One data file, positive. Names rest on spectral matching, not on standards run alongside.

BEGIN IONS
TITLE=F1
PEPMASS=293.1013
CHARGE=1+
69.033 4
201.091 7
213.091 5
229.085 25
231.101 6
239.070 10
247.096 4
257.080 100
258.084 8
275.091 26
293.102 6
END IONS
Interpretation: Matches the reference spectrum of Altenuene. Formula C15H16O6, ion [M+H]+, structure COc1cc(O)c2c(c1)C1=CC(O)C(O)CC1(C)OC2=O. Compound class: Organoheterocyclic compounds / Benzopyrans. Retention time: 240 s.
Peak assignments: 201.091: C13H13O2+ (C2H4O4 lost) | 213.091: C14H13O2+ (CH4O4 lost) | 229.085: C14H13O3+ (CH2O2 + H2O lost) | 231.101: C14H15O3+ (CH2O3 lost) | 239.070: C15H11O3+ (3 H2O lost) | 247.096: C14H15O4+ (CH2O2 lost) | 257.080: C15H13O4+ (2 H2O lost) | 275.091: C15H15O5+ (H2O lost) | 293.102: precursor

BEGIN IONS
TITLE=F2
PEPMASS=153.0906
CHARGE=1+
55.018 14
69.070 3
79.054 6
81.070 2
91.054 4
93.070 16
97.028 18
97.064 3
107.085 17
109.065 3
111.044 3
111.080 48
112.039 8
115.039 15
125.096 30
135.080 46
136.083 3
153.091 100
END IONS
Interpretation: Ion formula C9H13O2+; adduct and structure open. Retention time: 235 s.
Peak assignments: 55.018: C3H3O+ (C6H10O lost) | 69.070: C5H9+ (C4H4O2 lost) | 79.054: C6H7+ (C3H6O2 lost) | 81.070: C6H9+ (C3H4O2 lost) | 91.054: C7H7+ (C2H6O2 lost) | 93.070: C7H9+ (C2H4O2 lost) | 97.028: C5H5O2+ (C4H8 lost) | 97.064: C6H9O+ (C3H4O lost) | 107.085: C8H11+ (CH2O2 lost) | 109.065: C7H9O+ (C2H4O lost) | 111.044: C6H7O2+ (C3H6 lost) | 111.080: C7H11O+ (C2H2O lost) | 125.096: C8H13O+ (CO lost) | 135.080: C9H11O+ (H2O lost) | 153.091: precursor

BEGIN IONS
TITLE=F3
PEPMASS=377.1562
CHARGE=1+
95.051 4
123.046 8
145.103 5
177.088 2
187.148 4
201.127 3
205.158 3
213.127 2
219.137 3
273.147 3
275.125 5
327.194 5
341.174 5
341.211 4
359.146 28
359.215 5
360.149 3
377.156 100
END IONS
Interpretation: Ion C18H26NaO7+, likely [M+Na]+ of C18H26O7; structure open. Retention time: 234 s.
Peak assignments: 177.088: C9H14NaO2+ | 187.148: C14H19+ | 201.127: C14H17O+ | 205.158: C14H21O+ | 213.127: C15H17O+ | 219.137: C14H19O2+ | 273.147: C17H21O3+ | 275.125: C14H20NaO4+ | 359.146: C18H24NaO6+ (H2O lost) | 377.156: precursor

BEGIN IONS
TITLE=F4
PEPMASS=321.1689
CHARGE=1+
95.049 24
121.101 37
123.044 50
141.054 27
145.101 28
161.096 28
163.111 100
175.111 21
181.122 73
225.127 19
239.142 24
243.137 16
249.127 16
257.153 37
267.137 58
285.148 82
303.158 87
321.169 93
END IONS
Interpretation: Ion formula C18H25O5+; adduct and structure open. Retention time: 231 s.
Peak assignments: 95.049: C6H7O+ | 123.044: C7H7O2+ | 141.054: C7H9O3+ | 145.101: C11H13+ | 161.096: C11H13O+ | 163.111: C11H15O+ | 175.111: C12H15O+ | 181.122: C11H17O2+ | 225.127: C16H17O+ (C2H8O4 lost) | 239.142: C17H19O+ (CH6O4 lost) | 243.137: C16H19O2+ (C2H6O3 lost) | 249.127: C18H17O+ (H8O4 lost) | 257.153: C17H21O2+ (CH2O2 + H2O lost) | 267.137: C18H19O2+ (3 H2O lost) | 285.148: C18H21O3+ (2 H2O lost) | 303.158: C18H23O4+ (H2O lost) | 321.169: precursor

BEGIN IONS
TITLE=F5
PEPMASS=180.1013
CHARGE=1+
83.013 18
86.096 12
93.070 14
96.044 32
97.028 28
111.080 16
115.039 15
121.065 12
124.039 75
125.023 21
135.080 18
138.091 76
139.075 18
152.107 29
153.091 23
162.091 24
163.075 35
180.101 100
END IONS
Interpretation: Tentative composition C10H14NO2+. Retention time: 236 s.
Peak assignments: 83.013: C4H3O2+ (C6H11N lost) | 93.070: C7H9+ (C3H5NO2 lost) | 96.044: C5H6NO+ (C5H8O lost) | 97.028: C5H5O2+ (C5H9N lost) | 111.080: C7H11O+ (C3H3NO lost) | 121.065: C8H9O+ (C2H5NO lost) | 124.039: C6H6NO2+ (C4H8 lost) | 135.080: C9H11O+ (CH3NO lost) | 138.091: C8H12NO+ (C2H2O lost) | 139.075: C8H11O2+ (C2H3N lost) | 152.107: C9H14NO+ (CO lost) | 153.091: C9H13O2+ (HCN lost) | 162.091: C10H12NO+ (H2O lost) | 163.075: C10H11O2+ (NH3 lost) | 180.101: precursor

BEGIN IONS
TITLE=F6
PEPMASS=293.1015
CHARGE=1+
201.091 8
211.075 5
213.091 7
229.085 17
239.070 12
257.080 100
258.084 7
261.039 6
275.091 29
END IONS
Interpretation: Level 2: Altenuene | C15H16O6 | [M+H]+ | COc1cc(O)c2c(c1)C1=CC(O)C(O)CC1(C)OC2=O. Class: Benzopyrans. Retention time: 230 s.
Peak assignments: 201.091: C13H13O2+ (C2H4O4 lost) | 211.075: C14H11O2+ (CH6O4 lost) | 213.091: C14H13O2+ (CH4O4 lost) | 229.085: C14H13O3+ (CH2O2 + H2O lost) | 239.070: C15H11O3+ (3 H2O lost) | 257.080: C15H13O4+ (2 H2O lost) | 275.091: C15H15O5+ (H2O lost)

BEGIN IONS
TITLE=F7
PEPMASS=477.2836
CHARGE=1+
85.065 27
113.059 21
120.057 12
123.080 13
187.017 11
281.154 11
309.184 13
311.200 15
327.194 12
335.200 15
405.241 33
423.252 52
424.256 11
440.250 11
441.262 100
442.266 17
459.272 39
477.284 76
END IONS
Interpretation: Ion formula C27H41O7+; adduct and structure open. Retention time: 232 s.
Peak assignments: 85.065: C5H9O+ | 113.059: C6H9O2+ | 120.057: C8H8O+• | 123.080: C8H11O+ | 311.200: C21H27O2+ | 327.194: C21H27O3+ | 405.241: C27H33O3+ (H8O4 lost) | 423.252: C27H35O4+ (3 H2O lost) | 441.262: C27H37O5+ (2 H2O lost) | 459.272: C27H39O6+ (H2O lost) | 477.284: precursor

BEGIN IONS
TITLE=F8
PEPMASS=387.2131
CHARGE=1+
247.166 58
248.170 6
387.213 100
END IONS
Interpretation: Ion C21H32NaO5+, likely [M+Na]+ of C21H32O5; structure open. Retention time: 232 s.
Peak assignments: 247.166: C14H24NaO2+ | 387.213: precursor
Ranked candidates for C21H32O5 [M+Na]+: Talarolutin B, CC1CC(=O)C2=C(O1)OC1(C)CCC3C(C)(C)C(O)CC(O)C3(C)C1C2 (0.22) | Tricycloalternarene 6a, CC(CCC(O)C(C)(C)O)C1=CCC2(C)OC3=C(CC12)C(=O)CCC3O (0.11) | Tricycloalternarene E, CC(CO)CCCC(C)C1=CCC2(C)OC3=C(CC12O)C(=O)C(O)CC3 (0.11) | Tricycloalternarene 6b, CC(CCC(O)C(C)(C)O)C1=CCC2(C)OC3=C(CC12)C(=O)C(O)CC3 (0.08) | other (0.48)

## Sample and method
Source: Alternaria
Mass spectrometer: Q Exactive
Material: fungal culture extract
Time: 3 weeks
Method: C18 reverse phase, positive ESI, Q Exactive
Extract: ethyl acetate
Project: Chemical and Genetic Fungal Diversity
Repository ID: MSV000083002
